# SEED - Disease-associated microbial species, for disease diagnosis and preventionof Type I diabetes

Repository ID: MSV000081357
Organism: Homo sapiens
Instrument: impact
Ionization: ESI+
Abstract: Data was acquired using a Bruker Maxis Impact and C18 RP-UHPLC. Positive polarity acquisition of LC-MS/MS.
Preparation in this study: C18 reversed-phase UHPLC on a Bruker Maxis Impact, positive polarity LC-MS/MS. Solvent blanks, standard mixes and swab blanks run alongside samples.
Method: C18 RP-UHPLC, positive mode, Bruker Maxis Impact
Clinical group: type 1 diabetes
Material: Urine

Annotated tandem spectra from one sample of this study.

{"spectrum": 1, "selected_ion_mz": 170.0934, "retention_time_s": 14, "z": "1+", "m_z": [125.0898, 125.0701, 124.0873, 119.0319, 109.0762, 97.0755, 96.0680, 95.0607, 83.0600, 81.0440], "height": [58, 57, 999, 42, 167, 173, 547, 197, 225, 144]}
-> 1-Methyl-L-histidine, C7H11N3O2, [M+H]+, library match (level 2). SMILES Cn1cnc(CC(N)C(=O)O)c1 Ambiguous: alpha-Methylhistidine (CC(N)(Cc1c[nH]cn1)C(=O)O) fits too. Class: Organic acids and derivatives > Carboxylic acids and derivatives.
Peak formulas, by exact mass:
83.0600: C4H7N2+ (loss of C3H5NO2)
95.0607: C5H7N2+ (loss of C2H5NO2)
97.0755: C5H9N2+ (loss of C2H3NO2)
109.0762: C6H9N2+ (loss of CH3NO2)
124.0873: C6H10N3+ (loss of CH2O2)

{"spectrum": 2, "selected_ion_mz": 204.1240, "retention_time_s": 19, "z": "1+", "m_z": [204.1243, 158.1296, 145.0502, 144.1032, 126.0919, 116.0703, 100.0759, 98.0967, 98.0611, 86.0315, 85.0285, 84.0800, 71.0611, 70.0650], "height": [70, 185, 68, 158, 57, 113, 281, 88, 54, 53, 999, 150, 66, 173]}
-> Ion formula C9H18NO4+; adduct and structure open. Confidence 1.00.
Peak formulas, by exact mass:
70.0650: C4H8N+
85.0285: C4H5O2+
98.0611: C5H8NO+
98.0967: C6H12N+
100.0759: C5H10NO+
116.0703: C5H10NO2+ (loss of C4H8O2)
126.0919: C7H12NO+ (loss of C2H6O3)
144.1032: C7H14NO2+ (loss of C2H4O2)
145.0502: C6H9O4+ (loss of C3H9N)
204.1243: C9H18NO4+ (precursor)

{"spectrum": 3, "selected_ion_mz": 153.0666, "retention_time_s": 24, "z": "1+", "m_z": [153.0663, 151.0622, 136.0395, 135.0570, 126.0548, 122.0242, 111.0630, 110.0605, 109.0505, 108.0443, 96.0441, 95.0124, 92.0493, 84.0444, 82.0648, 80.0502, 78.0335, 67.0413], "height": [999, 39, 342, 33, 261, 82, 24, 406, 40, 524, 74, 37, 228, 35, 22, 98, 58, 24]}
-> C7H8N2O2, [M+H]+: N1-Methyl-2-pyridone-5-carboxamide or an isomer (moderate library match). c1cc(C(=N)O)cn(C)c1=O. Belongs to Pyridines and derivatives.
Peak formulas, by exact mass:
78.0335: C5H4N+ (loss of C2H5NO2)
80.0502: C5H6N+ (loss of C2H3NO2)
82.0648: C5H8N+ (loss of C2HNO2)
84.0444: C4H6NO+ (loss of C3H3NO)
92.0493: C6H6N+ (loss of CH3NO2)
108.0443: C6H6NO+ (loss of CH3NO)
110.0605: C6H8NO+ (loss of HNCO)
122.0242: C6H4NO2+ (loss of CH5N)
136.0395: C7H6NO2+ (loss of NH3)

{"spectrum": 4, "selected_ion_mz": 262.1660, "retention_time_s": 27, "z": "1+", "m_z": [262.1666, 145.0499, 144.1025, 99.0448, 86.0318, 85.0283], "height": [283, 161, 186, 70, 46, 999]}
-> CAR 5:0;O, C12H23NO5, [M+H]+; acylcarnitine by its class-specific fragments.
Peak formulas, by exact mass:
85.0283: C4H5O2+
99.0448: C5H7O2+
144.1025: C7H14NO2+
145.0499: C6H9O4+
262.1666: C12H24NO5+ (precursor)

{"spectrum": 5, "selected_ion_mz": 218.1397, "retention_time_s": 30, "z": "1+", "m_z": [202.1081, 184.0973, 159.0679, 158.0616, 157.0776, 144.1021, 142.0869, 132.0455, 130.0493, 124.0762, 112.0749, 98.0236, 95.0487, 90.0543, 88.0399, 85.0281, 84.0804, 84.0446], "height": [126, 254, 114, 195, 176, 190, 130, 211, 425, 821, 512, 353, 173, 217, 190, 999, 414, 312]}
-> Ion formula C10H20NO4+; adduct and structure open. Confidence 0.99.
Peak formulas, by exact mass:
84.0446: C4H6NO+
84.0804: C5H10N+
85.0281: C4H5O2+
88.0399: C3H6NO2+
90.0543: C3H8NO2+
95.0487: C6H7O+
98.0236: C4H4NO2+
124.0762: C7H10NO+ (loss of C3H10O3)
142.0869: C7H12NO2+ (loss of C3H8O2)
144.1021: C7H14NO2+ (loss of C3H6O2)
184.0973: C9H14NO3+ (loss of CH6O)
202.1081: C9H16NO4+ (loss of CH4)

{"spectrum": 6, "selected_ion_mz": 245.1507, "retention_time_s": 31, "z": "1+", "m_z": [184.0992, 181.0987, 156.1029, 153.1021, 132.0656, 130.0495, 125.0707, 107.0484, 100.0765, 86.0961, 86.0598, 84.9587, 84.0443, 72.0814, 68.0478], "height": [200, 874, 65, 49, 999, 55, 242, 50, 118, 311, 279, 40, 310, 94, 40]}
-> Ion C11H21N2O4+, likely [M+H]+ of C11H20N2O4; structure open. Likely class: Carboxylic acids and derivatives. Confidence 0.98.
Candidates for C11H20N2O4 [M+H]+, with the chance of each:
isoleucyl-hydroxyproline, CCC(C)C(N)C(=O)N1CC(O)CC1C(=O)O, p=15%
CC(C)CC(N)C(=O)N1CC(O)CC1C(=O)O, p=11%
not listed, p=74%
Peak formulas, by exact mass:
72.0814: C4H10N+
84.0443: C4H6NO+
86.0598: C4H8NO+
86.0961: C5H12N+
100.0765: C5H10NO+
125.0707: C6H9N2O+
130.0495: C5H8NO3+
132.0656: C5H10NO3+
153.1021: C8H13N2O+ (loss of C3H8O3)
156.1029: C8H14NO2+ (loss of C3H7NO2)
181.0987: C9H13N2O2+ (loss of C2H8O2)

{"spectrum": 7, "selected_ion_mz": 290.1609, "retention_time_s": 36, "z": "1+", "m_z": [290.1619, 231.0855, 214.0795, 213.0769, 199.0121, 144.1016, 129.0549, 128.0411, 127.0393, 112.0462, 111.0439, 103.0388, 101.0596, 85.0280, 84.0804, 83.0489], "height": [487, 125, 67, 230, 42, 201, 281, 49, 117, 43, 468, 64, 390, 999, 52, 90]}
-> Fragments are those of a acylcarnitine. Mass fits CAR 6:1;O2, C13H23NO6, as [M+H]+.
Peak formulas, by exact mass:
83.0489: C5H7O+
84.0804: C5H10N+
85.0280: C4H5O2+
101.0596: C5H9O2+
103.0388: C4H7O3+
111.0439: C6H7O2+
127.0393: C6H7O3+
129.0549: C6H9O3+
144.1016: C7H14NO2+
213.0769: C10H13O5+ (loss of C3H11NO)
290.1619: C13H24NO6+ (precursor)

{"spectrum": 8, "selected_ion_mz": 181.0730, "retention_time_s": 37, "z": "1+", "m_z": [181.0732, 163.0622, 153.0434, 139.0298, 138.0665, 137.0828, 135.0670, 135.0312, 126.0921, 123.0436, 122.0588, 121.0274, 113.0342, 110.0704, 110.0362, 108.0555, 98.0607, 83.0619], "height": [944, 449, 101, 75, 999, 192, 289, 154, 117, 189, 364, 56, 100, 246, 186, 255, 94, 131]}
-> Level 3: C7H8N4O2 | [M+H]+ | Theobromine or isomer | Cn1cnc2c1c(=O)[nH]c(=O)n2C. Compound class: Imidazopyrimidines.
Peak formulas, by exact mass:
108.0555: C5H6N3+ (loss of C2H3NO2)
113.0342: C4H5N2O2+ (loss of C3H4N2)
122.0588: C5H6N4+•
135.0670: C6H7N4+ (loss of CH2O2)
137.0828: C6H9N4+ (loss of CO2)
138.0665: C6H8N3O+ (loss of HNCO)
163.0622: C7H7N4O+ (loss of H2O)
181.0732: C7H9N4O2+ (precursor)

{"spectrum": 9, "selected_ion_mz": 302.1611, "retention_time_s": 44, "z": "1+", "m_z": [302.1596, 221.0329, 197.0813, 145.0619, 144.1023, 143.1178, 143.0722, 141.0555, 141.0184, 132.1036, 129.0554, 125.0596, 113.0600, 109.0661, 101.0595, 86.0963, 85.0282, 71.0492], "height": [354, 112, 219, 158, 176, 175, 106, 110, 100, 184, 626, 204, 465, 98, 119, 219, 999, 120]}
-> CAR 7:2;O2, C14H23NO6, [M+H]+; acylcarnitine by its class-specific fragments.
Peak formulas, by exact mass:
71.0492: C4H7O+
85.0282: C4H5O2+
86.0963: C5H12N+
101.0595: C5H9O2+
109.0661: C7H9O+
113.0600: C6H9O2+
125.0596: C7H9O2+
129.0554: C6H9O3+
141.0184: C6H5O4+
141.0555: C7H9O3+
144.1023: C7H14NO2+
197.0813: C10H13O4+
302.1596: C14H24NO6+ (precursor)

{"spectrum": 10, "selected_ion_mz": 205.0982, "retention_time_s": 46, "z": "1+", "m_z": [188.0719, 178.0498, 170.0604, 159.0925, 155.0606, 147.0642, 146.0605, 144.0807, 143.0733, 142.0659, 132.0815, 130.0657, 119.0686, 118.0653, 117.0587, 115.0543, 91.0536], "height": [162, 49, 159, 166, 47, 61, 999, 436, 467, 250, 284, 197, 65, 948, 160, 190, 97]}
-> [M+H]+ of Tryptophan (C11H12N2O2); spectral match. NC(Cc1c[nH]c2ccccc12)C(=O)O. Compound class: Indoles and derivatives.
Peak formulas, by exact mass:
91.0536: C7H7+
115.0543: C9H7+ (loss of C2H6N2O2)
118.0653: C8H8N+ (loss of C3H5NO2)
130.0657: C9H8N+ indolylmethyl (quinolinium)
132.0815: C9H10N+ (loss of C2H3NO2)
142.0659: C10H8N+ (loss of CH5NO2)
143.0733: C10H9N+•
144.0807: C10H10N+ (loss of CH3NO2)
146.0605: C9H8NO+ (loss of C2H5NO)
159.0925: C10H11N2+ tryptophan immonium
170.0604: C11H8NO+ (loss of H2O + NH3)
188.0719: C11H10NO2+ (loss of NH3)

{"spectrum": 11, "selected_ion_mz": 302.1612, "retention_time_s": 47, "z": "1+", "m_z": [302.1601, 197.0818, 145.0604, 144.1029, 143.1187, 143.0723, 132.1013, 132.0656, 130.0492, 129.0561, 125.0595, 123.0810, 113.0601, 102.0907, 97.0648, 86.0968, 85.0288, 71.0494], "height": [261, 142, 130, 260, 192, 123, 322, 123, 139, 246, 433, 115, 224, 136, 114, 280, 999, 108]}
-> Level 3: CAR 7:2;O2 | C14H23NO6 | [M+H]+.
Peak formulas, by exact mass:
71.0494: C4H7O+
85.0288: C4H5O2+
86.0968: C5H12N+
97.0648: C6H9O+
113.0601: C6H9O2+
123.0810: C8H11O+
125.0595: C7H9O2+
132.0656: C5H10NO3+
144.1029: C7H14NO2+
197.0818: C10H13O4+
302.1601: C14H24NO6+ (precursor)

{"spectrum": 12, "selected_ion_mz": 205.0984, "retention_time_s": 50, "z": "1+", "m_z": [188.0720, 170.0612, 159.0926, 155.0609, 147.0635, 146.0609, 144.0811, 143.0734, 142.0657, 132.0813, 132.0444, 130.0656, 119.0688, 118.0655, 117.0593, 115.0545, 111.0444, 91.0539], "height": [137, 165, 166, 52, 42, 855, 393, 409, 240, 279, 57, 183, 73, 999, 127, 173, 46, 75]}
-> [M+H]+, C11H12N2O2, NC(Cc1c[nH]c2ccccc12)C(=O)O, Tryptophan [level 2]. (Indoles and derivatives).
Peak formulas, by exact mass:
91.0539: C7H7+
115.0545: C9H7+ (loss of C2H6N2O2)
118.0655: C8H8N+ (loss of C3H5NO2)
130.0656: C9H8N+ indolylmethyl (quinolinium)
132.0813: C9H10N+ (loss of C2H3NO2)
142.0657: C10H8N+ (loss of CH5NO2)
143.0734: C10H9N+•
144.0811: C10H10N+ (loss of CH3NO2)
146.0609: C9H8NO+ (loss of C2H5NO)
159.0926: C10H11N2+ tryptophan immonium
170.0612: C11H8NO+ (loss of H2O + NH3)
188.0720: C11H10NO2+ (loss of NH3)

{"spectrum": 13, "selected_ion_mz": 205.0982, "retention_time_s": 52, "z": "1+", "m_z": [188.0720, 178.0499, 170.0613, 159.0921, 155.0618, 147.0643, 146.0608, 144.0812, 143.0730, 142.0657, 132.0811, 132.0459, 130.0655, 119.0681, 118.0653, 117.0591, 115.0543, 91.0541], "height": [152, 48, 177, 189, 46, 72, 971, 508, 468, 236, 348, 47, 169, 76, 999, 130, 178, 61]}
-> Level 2: Tryptophan | C11H12N2O2 | [M+H]+ | NC(Cc1c[nH]c2ccccc12)C(=O)O. Class: Organoheterocyclic compounds > Indoles and derivatives.
Peak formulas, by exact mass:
91.0541: C7H7+
115.0543: C9H7+ (loss of C2H6N2O2)
118.0653: C8H8N+ (loss of C3H5NO2)
130.0655: C9H8N+ indolylmethyl (quinolinium)
132.0811: C9H10N+ (loss of C2H3NO2)
142.0657: C10H8N+ (loss of CH5NO2)
143.0730: C10H9N+•
144.0812: C10H10N+ (loss of CH3NO2)
146.0608: C9H8NO+ (loss of C2H5NO)
159.0921: C10H11N2+ tryptophan immonium
170.0613: C11H8NO+ (loss of H2O + NH3)
188.0720: C11H10NO2+ (loss of NH3)

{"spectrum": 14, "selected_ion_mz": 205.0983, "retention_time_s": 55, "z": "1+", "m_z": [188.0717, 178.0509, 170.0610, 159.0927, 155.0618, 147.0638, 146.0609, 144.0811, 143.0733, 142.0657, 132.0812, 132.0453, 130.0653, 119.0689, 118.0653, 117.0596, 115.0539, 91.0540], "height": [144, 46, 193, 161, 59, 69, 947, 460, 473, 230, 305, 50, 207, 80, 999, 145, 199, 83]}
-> [M+H]+, C11H12N2O2, NC(Cc1c[nH]c2ccccc12)C(=O)O, Tryptophan [level 2]. Class: Organoheterocyclic compounds > Indoles and derivatives.
Peak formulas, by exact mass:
91.0540: C7H7+
115.0539: C9H7+ (loss of C2H6N2O2)
118.0653: C8H8N+ (loss of C3H5NO2)
130.0653: C9H8N+ indolylmethyl (quinolinium)
132.0812: C9H10N+ (loss of C2H3NO2)
142.0657: C10H8N+ (loss of CH5NO2)
143.0733: C10H9N+•
144.0811: C10H10N+ (loss of CH3NO2)
146.0609: C9H8NO+ (loss of C2H5NO)
159.0927: C10H11N2+ tryptophan immonium
170.0610: C11H8NO+ (loss of H2O + NH3)
188.0717: C11H10NO2+ (loss of NH3)

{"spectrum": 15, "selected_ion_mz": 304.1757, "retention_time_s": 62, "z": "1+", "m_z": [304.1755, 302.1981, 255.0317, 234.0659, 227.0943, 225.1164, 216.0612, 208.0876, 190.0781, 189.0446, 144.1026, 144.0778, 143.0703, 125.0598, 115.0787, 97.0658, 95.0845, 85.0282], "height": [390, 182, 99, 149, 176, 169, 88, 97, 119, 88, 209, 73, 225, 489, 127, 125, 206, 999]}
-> [M+H]+ of CAR 7:1;O2, C14H25NO6 (rule-based lipid annotation). The places of the oxygens and of any double bond are not determined.
Peak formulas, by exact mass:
85.0282: C4H5O2+
97.0658: C6H9O+
125.0598: C7H9O2+
143.0703: C7H11O3+
144.1026: C7H14NO2+
304.1755: C14H26NO6+ (precursor)

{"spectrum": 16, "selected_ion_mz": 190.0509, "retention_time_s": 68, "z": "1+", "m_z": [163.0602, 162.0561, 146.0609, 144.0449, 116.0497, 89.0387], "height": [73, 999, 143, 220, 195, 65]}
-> C10H7NO3, seen as [M+H]+. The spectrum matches Kynurenic acid, [nH]1c(C(=O)O)cc(=O)c2ccccc12 (MSI level 2). Could also be 1-oxo-1,2-dihydroisoquinoline-3-carboxylic acid (O=C(O)c1cc2ccccc2c(=O)[nH]1). Belongs to Organoheterocyclic compounds / Quinolines and derivatives.
Peak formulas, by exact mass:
89.0387: C7H5+
116.0497: C8H6N+ (loss of C2H2O3)
144.0449: C9H6NO+ (loss of CH2O2)
162.0561: C9H8NO2+ (loss of CO)

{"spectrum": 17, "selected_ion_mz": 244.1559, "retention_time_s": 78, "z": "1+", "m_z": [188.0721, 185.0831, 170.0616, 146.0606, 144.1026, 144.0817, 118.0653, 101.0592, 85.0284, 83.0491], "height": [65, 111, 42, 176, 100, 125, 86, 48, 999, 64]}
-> Ion formula C12H22NO4+; adduct and structure open. Likely class: Fatty Acyls. Confidence 1.00.
Peak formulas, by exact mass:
83.0491: C5H7O+
85.0284: C4H5O2+
101.0592: C5H9O2+
118.0653: C8H8N+
144.0817: C10H10N+
144.1026: C7H14NO2+
146.0606: C9H8NO+ (loss of C3H14O3)

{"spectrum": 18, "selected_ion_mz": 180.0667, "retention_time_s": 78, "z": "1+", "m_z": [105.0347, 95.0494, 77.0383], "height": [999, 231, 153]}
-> Ion formula C9H10NO3+; adduct and structure open. Likely class: Benzene and substituted derivatives. Confidence 1.00.
Peak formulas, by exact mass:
77.0383: C6H5+
95.0494: C6H7O+ (loss of C3H3NO2)
105.0347: C7H5O+ (loss of C2H5NO2)

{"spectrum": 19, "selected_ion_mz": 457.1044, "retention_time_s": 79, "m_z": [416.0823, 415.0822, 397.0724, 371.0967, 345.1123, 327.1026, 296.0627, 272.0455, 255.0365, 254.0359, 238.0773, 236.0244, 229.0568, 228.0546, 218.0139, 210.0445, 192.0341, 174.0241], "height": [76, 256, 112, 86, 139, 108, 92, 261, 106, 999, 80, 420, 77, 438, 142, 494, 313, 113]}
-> Not annotated.

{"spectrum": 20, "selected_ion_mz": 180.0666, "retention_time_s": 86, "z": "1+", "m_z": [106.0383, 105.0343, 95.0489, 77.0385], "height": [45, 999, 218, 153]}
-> Ion formula C9H10NO3+; adduct and structure open. Likely class: Benzene and substituted derivatives. Confidence 1.00.
Peak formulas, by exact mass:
77.0385: C6H5+
95.0489: C6H7O+ (loss of C3H3NO2)
105.0343: C7H5O+ (loss of C2H5NO2)
